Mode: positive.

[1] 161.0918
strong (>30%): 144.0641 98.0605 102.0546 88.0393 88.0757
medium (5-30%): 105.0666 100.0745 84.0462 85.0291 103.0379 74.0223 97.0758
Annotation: Composition C6H13N2O3+; not identified further. Likely class: Carboxylic acids and derivatives. Estimated probability 0.98. RT 0.3 min.
Peak assignments: 144.0641 C6H10NO3+ loss of NH3; 105.0666 C3H9N2O2+ loss of C3H4O; 103.0379 C4H7O3+ loss of C2H6N2; 102.0546 C4H8NO2+ loss of C2H5NO; 100.0745 C5H10NO+ loss of CH3NO2; 98.0605 C5H8NO+ loss of CH5NO2; 97.0758 C5H9N2+ loss of CH2O2 + H2O; 88.0757 C4H10NO+ loss of C2H3NO2; 88.0393 C3H6NO2+ loss of C3H7NO; 85.0291 C4H5O2+ loss of C2H8N2O; 74.0223 C2H4NO2+ loss of C4H9NO

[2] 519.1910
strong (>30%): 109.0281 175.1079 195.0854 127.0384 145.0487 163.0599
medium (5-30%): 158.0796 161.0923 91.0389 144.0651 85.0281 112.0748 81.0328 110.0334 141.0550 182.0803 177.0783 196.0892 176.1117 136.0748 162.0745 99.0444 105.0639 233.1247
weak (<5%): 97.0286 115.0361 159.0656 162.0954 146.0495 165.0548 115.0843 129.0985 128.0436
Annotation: Composition C19H35O16+; not identified further. Likely class: Organooxygen compounds. Estimated probability 0.99. RT 0.3 min.
Peak assignments: 195.0854 C7H15O6+; 163.0599 C6H11O5+; 145.0487 C6H9O4+; 141.0550 C7H9O3+; 127.0384 C6H7O3+; 109.0281 C6H5O2+; 99.0444 C5H7O2+; 97.0286 C5H5O2+; 91.0389 C3H7O3+; 85.0281 C4H5O2+; 81.0328 C5H5O+

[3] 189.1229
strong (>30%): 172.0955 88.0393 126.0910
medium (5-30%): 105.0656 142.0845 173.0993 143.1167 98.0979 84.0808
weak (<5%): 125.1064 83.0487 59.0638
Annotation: C8H17N2O3+; most likely C8H16N2O3 as [M+H]+. No structure assigned. Likely class: Carboxylic acids and derivatives. Estimated probability 0.97. RT 0.4 min.
Peak assignments: 172.0955 C8H14NO3+ loss of NH3; 143.1167 C7H15N2O+ loss of CH2O2; 142.0845 C7H12NO2+ loss of CH5NO; 126.0910 C7H12NO+ loss of CH5NO2; 125.1064 C7H13N2+ loss of CH2O2 + H2O; 105.0656 C3H9N2O2+ loss of C5H8O; 98.0979 C6H12N+ loss of C2H5NO3; 88.0393 C3H6NO2+; 84.0808 C5H10N+

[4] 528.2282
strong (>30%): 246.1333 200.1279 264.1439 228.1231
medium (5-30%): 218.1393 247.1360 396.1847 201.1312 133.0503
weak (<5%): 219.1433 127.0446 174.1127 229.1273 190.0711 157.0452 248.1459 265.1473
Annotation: Composition C21H38NO14+; not identified further. Estimated probability 0.97. RT 0.5 min.
Peak assignments: 396.1847 C16H30NO10+; 264.1439 C11H22NO6+; 246.1333 C11H20NO5+; 228.1231 C11H18NO4+; 218.1393 C10H20NO4+; 200.1279 C10H18NO3+; 133.0503 C5H9O4+

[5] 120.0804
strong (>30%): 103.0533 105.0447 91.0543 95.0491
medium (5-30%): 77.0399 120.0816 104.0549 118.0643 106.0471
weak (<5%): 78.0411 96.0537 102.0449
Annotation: Composition C8H10N+; not identified further. Estimated probability 1.00. RT 0.5 min.
Peak assignments: 120.0816 precursor; 103.0533 C8H7+ loss of NH3; 91.0543 C7H7+ loss of CH3N; 77.0399 C6H5+ loss of C2H5N

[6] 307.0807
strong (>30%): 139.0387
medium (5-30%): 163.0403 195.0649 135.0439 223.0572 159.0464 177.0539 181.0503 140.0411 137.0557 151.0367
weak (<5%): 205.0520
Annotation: [M+H]+ of Epigallocatechin (C15H14O7); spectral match. Oc1cc(O)c2c(c1)OC(c1cc(O)c(O)c(O)c1)C(O)C2. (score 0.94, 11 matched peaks). RT 0.7 min.
Peak assignments: 223.0572 C11H11O5+ loss of C4H4O2; 195.0649 C10H11O4+; 181.0503 C9H9O4+; 177.0539 C10H9O3+; 163.0403 C9H7O3+; 139.0387 C7H7O3+; 135.0439 C8H7O2+

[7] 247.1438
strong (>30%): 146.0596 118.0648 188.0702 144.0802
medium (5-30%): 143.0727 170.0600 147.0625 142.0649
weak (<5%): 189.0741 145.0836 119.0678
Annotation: Composition C14H19N2O2+; not identified further. Likely class: Carboxylic acids and derivatives. Estimated probability 1.00. RT 1.2 min.
Peak assignments: 188.0702 C11H10NO2+ loss of C3H9N; 170.0600 C11H8NO+ loss of C3H11NO; 146.0596 C9H8NO+; 144.0802 C10H10N+; 142.0649 C10H8N+; 118.0648 C8H8N+

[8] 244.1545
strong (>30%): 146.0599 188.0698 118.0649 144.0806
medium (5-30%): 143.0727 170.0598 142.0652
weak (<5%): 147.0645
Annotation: Composition C12H22NO4+; not identified further. Estimated probability 0.94. RT 1.5 min.
Peak assignments: 146.0599 C9H8NO+ loss of C3H14O3; 144.0806 C10H10N+; 142.0652 C10H8N+; 118.0649 C8H8N+

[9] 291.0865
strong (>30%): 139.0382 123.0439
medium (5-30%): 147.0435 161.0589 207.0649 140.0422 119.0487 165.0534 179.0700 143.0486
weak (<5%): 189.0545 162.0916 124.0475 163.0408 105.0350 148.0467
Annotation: C15H14O6, seen as [M+H]+. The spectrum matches epicatechin, c12cc(O)cc(O)c1CC(O)C(c1ccc(O)c(O)c1)O2 (MSI level 2). Alternative with the same formula: 3`,4,4`,5,7-Pentahydroxyflavan (Oc1cc(O)c2c(c1)OC(c1ccc(O)c(O)c1)CC2O). RT 1.7 min.
Peak assignments: 207.0649 C11H11O4+ loss of C4H4O2; 189.0545 C11H9O3+; 179.0700 C10H11O3+; 165.0534 C9H9O3+; 161.0589 C10H9O2+; 147.0435 C9H7O2+; 143.0486 C10H7O+; 139.0382 C7H7O3+; 123.0439 C7H7O2+; 119.0487 C8H7O+

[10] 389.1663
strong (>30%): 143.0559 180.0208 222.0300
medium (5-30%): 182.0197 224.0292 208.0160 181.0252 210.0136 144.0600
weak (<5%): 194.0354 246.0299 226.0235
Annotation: No confident match or formula. RT 3.2 min.

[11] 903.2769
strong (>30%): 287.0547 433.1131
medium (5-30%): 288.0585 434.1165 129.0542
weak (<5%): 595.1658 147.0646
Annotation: C39H51O24+; most likely C39H50O24 as [M+H]+. No structure assigned. Likely class: Flavonoids. Estimated probability 0.99. RT 3.3 min.
Peak assignments: 287.0547 C15H11O6+; 147.0646 C6H11O4+; 129.0542 C6H9O3+
Candidates for C39H50O24 [M+H]+, with the chance of each: CC1OC(Oc2c(-c3ccc(O)cc3)oc3cc(OC4OC(C)C(O)C(O)C4OC4OC(CO)C(O)C(O)C4OC4OC(CO)C(O)C(O)C4O)cc(O)c3c2=O)C(O)C(O)C1O (0.14); CC1OC(OCC2OC(Oc3c(-c4ccc(O)cc4)oc4cc(OC5OC(C)C(O)C(O)C5O)cc(O)c4c3=O)C(OC3OC(CO)C(O)C(O)C3O)C(O)C2O)C(O)C(O)C1O (0.08); CC1OC(Oc2cc(O)c3c(=O)c(OC4OC(CO)C(O)C(O)C4OC4OC(C)C(O)C(OC5OC(CO)C(O)C(O)C5O)C4O)c(-c4ccc(O)cc4)oc3c2)C(O)C(O)C1O (in silico) (0.07); something else (0.71)

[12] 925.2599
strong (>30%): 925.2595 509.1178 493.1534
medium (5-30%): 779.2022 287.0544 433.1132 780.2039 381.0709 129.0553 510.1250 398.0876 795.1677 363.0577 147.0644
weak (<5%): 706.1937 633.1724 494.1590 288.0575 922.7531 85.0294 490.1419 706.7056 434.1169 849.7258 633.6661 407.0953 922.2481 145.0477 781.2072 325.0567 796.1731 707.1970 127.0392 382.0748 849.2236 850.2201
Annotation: C39H50NaO24+; most likely C39H50O24 as [M+Na]+. No structure assigned. Likely class: Flavonoids. Estimated probability 0.96. RT 3.4 min.
Peak assignments: 925.2595 precursor; 509.1178 C19H25O16+; 363.0577 C13H15O12+; 325.0567 C14H13O9+; 147.0644 C6H11O4+; 129.0553 C6H9O3+; 127.0392 C6H7O3+; 85.0294 C4H5O2+

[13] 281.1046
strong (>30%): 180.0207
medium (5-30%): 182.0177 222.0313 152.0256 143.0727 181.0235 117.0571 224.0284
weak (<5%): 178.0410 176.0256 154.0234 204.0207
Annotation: Composition C14H18ClN2O2+; not identified further. Likely class: Carboxylic acids and derivatives. Estimated probability 0.94. RT 3.5 min.
Peak assignments: 222.0313 C11H9ClNO2+ loss of C3H9N; 180.0207 C9H7ClNO+; 178.0410 C10H9ClN+; 176.0256 C10H7ClN+; 152.0256 C8H7ClN+

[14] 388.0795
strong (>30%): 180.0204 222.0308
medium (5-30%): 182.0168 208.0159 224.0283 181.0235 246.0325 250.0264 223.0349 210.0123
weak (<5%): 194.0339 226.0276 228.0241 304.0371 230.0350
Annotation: C16H19ClNO8+; most likely C16H18ClNO8 as [M+H]+. No structure assigned. Estimated probability 0.96. RT 3.5 min.
Peak assignments: 250.0264 C12H9ClNO3+; 246.0325 C13H9ClNO2+; 226.0276 C10H9ClNO3+; 224.0283 C14H7ClN+; 222.0308 C11H9ClNO2+; 208.0159 C10H7ClNO2+; 180.0204 C9H7ClNO+

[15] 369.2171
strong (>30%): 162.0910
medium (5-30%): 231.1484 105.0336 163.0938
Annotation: C22H29N2O3+; most likely C22H28N2O3 as [M+H]+. No structure assigned. Estimated probability 0.98. RT 3.5 min.
Peak assignments: 231.1484 C14H19N2O+; 162.0910 C10H12NO+; 105.0336 C7H5O+

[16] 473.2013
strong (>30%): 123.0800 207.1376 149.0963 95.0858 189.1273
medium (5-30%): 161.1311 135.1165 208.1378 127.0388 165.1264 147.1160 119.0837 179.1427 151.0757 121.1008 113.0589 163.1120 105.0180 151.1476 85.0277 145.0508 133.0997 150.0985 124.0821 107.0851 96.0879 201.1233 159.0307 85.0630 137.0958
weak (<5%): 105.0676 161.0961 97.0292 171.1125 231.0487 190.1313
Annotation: Composition C22H33O11+; not identified further. Estimated probability 0.99. RT 3.7 min.
Peak assignments: 231.0487 C9H11O7+; 207.1376 C13H19O2+; 189.1273 C13H17O+; 179.1427 C12H19O+; 165.1264 C11H17O+; 163.1120 C11H15O+; 161.1311 C12H17+; 161.0961 C11H13O+; 151.1476 C11H19+; 151.0757 C9H11O2+; 149.0963 C10H13O+; 147.1160 C11H15+; 145.0508 C6H9O4+; 137.0958 C9H13O+; 135.1165 C10H15+; 133.0997 C10H13+; 127.0388 C6H7O3+; 123.0800 C8H11O+; 121.1008 C9H13+; 119.0837 C9H11+; 113.0589 C6H9O2+; 107.0851 C8H11+; 105.0180 C3H5O4+; 97.0292 C5H5O2+; 95.0858 C7H11+; 85.0630 C5H9O+; 85.0277 C4H5O2+

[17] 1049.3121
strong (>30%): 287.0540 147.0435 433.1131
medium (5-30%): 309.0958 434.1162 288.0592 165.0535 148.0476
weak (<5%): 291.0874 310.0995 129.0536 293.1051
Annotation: Composition C48H57O26+; not identified further. Likely class: Flavonoids. Estimated probability 0.99. RT 3.8 min.
Peak assignments: 309.0958 C15H17O7+; 291.0874 C15H15O6+; 287.0540 C15H11O6+; 165.0535 C9H9O3+; 147.0435 C9H7O2+

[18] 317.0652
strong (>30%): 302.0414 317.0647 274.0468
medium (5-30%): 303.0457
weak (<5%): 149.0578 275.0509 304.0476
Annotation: Composition C16H13O7+; not identified further. Estimated probability 1.00. RT 4.6 min.
Peak assignments: 317.0647 precursor; 149.0578 C9H9O2+

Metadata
Source given for the study: food fermentation metagenome
Mass spectrometer: maXis
Preparation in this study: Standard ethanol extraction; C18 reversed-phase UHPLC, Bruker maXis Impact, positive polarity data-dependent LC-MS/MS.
Sample: method: maXis Impact, C18 RP-UHPLC, positive mode LC-MS/MS; material: Tempeh_fermented_soybean_product; extract: ethanol; food description: raw lentil tempeh
Project: GFOP - Food - Plate4 fermented
